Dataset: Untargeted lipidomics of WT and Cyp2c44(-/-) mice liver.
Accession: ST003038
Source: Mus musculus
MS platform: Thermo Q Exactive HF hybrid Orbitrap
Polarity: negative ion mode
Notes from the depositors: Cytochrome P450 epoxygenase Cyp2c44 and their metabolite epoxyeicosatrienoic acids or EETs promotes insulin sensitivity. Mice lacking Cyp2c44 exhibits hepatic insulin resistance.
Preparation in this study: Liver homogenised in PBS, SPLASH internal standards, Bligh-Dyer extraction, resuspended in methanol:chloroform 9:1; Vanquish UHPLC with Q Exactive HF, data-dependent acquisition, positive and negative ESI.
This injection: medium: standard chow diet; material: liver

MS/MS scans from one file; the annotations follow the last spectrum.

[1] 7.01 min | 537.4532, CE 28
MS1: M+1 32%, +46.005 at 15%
[537.452,100] [C33H61O5- (precursor)]
[479.411,77] [C30H55O4-]
[519.443,16] [C33H59O4-]
[480.414,7]
[493.464,6] [C32H61O3-]
[463.416,5] [C30H55O3-]
[475.454,5] [C32H59O2-]
[501.434,4] [C33H57O3-]
[59.014,3] [C2H3O2-]
[312.300,3]
[491.445,3]
[57.035,3]
[87.009,3]
[2] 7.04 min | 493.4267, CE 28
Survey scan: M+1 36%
[493.427,100] [C31H57O4- (precursor)]
[449.438,16] [C30H57O2-]
[475.416,11] [C31H55O3-]
[431.427,4] [C30H55O-]
[450.441,2]
[213.178,1]
[476.419,1]
[281.250,1] [C18H33O2-]
[59.014,1]
[300.969,1]
[3] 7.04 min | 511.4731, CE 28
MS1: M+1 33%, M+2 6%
[255.233,100] [C16H31O2-]
[423.386,8] [C27H51O3-]
[465.433,7] [C30H57O3-]
[493.427,6]
[256.237,5]
[449.439,3]
[437.403,3]
[4] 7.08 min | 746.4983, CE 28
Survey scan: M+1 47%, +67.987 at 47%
[255.233,100] [C16H31O2-]
[746.498,93] [C39H73NO10P- (precursor)]
[311.224,83] [C18H31O4-]
[293.213,32] [C18H29O3-]
[171.103,26] [C9H15O3-]
[211.134,15] [C12H19O3-]
[140.012,14] [C2H7NO4P-]
[78.959,11] [O3P-]
[196.038,9] [C5H11NO5P-]
[256.236,8]
[312.227,7]
[300.964,6]
[185.118,6] [C10H17O3-]
[197.118,6] [C11H17O3-]
[193.123,6] [C12H17O2-]
[139.113,6] [C9H15O-]
[283.265,5] [C18H35O2-]
[57.035,3]
[5] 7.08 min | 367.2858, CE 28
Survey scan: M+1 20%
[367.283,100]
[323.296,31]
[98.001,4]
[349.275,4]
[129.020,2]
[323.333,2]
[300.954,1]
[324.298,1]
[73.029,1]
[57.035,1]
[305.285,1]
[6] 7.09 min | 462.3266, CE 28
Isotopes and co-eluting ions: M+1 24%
[462.327,100] [C24H48NO5S- (precursor)]
[124.008,7] [C2H6NO3S-]
[152.003,3] [C3H6NO4S-]
[106.981,2] [C2H3O3S-]
[214.210,1]
[255.233,1] [C16H31O2-]
[57.035,1] [C3H5O-]
[87.009,1] [C3H3O3-]
[79.957,1]
[59.014,1] [C2H3O2-]
[80.965,1] [HO3S-]
[99.046,1] [C5H7O2-]
[75.008,1] [C2H3O3-]
[7] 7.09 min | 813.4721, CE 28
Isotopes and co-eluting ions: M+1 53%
[813.475,100] [C46H70O10P- (precursor)]
[275.202,56] [C18H27O2-]
[301.218,37] [C20H29O2-]
[327.234,26] [C22H31O2-]
[152.996,11] [C3H6O5P-]
[281.250,10] [C18H33O2-]
[59.014,9] [C2H3O2-]
[255.233,8] [C16H31O2-]
[283.241,7]
[283.266,7] [C18H35O2-]
[257.227,7] [C19H29-]
[78.959,5] [O3P-]
[231.212,4] [C17H27-]
[282.252,4]
[196.038,4]
[140.012,4]
[57.035,3] [C3H5O-]
[276.205,3]
[8] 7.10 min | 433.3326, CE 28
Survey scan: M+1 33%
[433.333,100] [C27H45O4- (precursor)]
[371.332,3] [C26H43O-]
[87.009,3] [C3H3O3-]
[415.321,2] [C27H43O3-]
[387.208,2]
[57.035,2] [C3H5O-]
[97.066,1] [C6H9O-]
[143.072,1] [C7H11O3-]
[195.066,1] [C10H11O4-]
[99.045,1] [C5H7O2-]
[59.014,1] [C2H3O2-]
[113.061,1] [C6H9O2-]
[255.233,1] [C16H31O2-]
[357.196,1]
[185.082,1] [C9H13O4-]
[227.047,1]
[73.029,1] [C3H5O2-]
[9] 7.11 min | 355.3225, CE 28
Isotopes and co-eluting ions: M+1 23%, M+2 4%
[355.324,100] [C22H43O3- (precursor)]
[59.014,68] [C2H3O2-]
[73.029,9] [C3H5O2-]
[325.313,8]
[116.929,3]
[300.960,3]
[309.318,2]
[87.009,2]
[10] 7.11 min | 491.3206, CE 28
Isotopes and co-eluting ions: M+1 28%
[491.321,100] [C29H47O4S- (precursor)]
[96.960,48] [HO4S-]
[11] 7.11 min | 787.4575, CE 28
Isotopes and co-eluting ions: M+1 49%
[249.186,100] [C16H25O2-]
[787.457,74] [C44H68O10P- (precursor)]
[327.234,37] [C22H31O2-]
[255.233,15] [C16H31O2-]
[283.241,13]
[152.996,11] [C3H6O5P-]
[59.014,10] [C2H3O2-]
[281.250,9] [C18H33O2-]
[256.236,8]
[250.191,7]
[78.958,7] [O3P-]
[465.300,5]
[205.195,5]
[300.974,4]
[295.227,3]
[83.050,3]
[196.037,3]
[12] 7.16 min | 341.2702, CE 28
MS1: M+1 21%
[75.008,100] [C2H3O3-]
[283.265,35] [C18H35O2-]
[341.271,29] [C20H37O4- (precursor)]
[295.302,5]

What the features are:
1 (537.4532): The ion is C33H61O5-.
2 (493.4267): The ion is C31H57O4-. Likely class: Fatty Acyls.
3 (511.4731): The ion is C32H63O4-.
4 (746.4983): C39H73NO10P-; most likely C39H74NO10P as [M-H]-. No structure assigned. Likely class: Glycerophospholipids.
5 (367.2858): No confident match or formula.
6 (462.3266): C24H48NO5S-; most likely C24H49NO5S as [M-H]-. No structure assigned. Likely class: Fatty Acyls.
Chance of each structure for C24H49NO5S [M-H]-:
- CCCCCCCCCCCCCCCCCCCCC(O)C(=O)NCCS(=O)(=O)O (in silico), p=0.17
- not listed, p=0.83
7 (813.4721): Lipid: PG 40:10 (C46H71O10P, [M-H]-). Sum composition; the individual chains are not resolved.
8 (433.3326): C27H45O4-; most likely C27H46O4 as [M-H]-. No structure assigned.
9 (355.3225): The ion is C22H43O3-.
10 (491.3206): C29H47O4S-; most likely C29H48O4S as [M-H]-. No structure assigned. Likely class: Steroids and steroid derivatives.
Chance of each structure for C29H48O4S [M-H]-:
- Hymenosulfate, CC(=CC(C)C1CCC2C3CC=C4CC(OS(=O)(=O)O)CCC4(C)C3CCC12C)C(C)C(C)C, p=0.10
- not listed, p=0.90
11 (787.4575): [M-H]- of PG 16:3_22:6, C44H69O10P (rule-based lipid annotation).
12 (341.2702): C20H37O4-; most likely C20H38O4 as [M-H]-. No structure assigned.
Chance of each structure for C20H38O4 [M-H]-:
- FAHFA 18:0/2:0, CCCCCCCCCCCCCCCCCC(=O)OCC(=O)O, p=0.09
- (2-hydroxyacetyl) octadecanoate, CCCCCCCCCCCCCCCCCC(=O)OC(=O)CO, p=0.04
- not listed, p=0.87
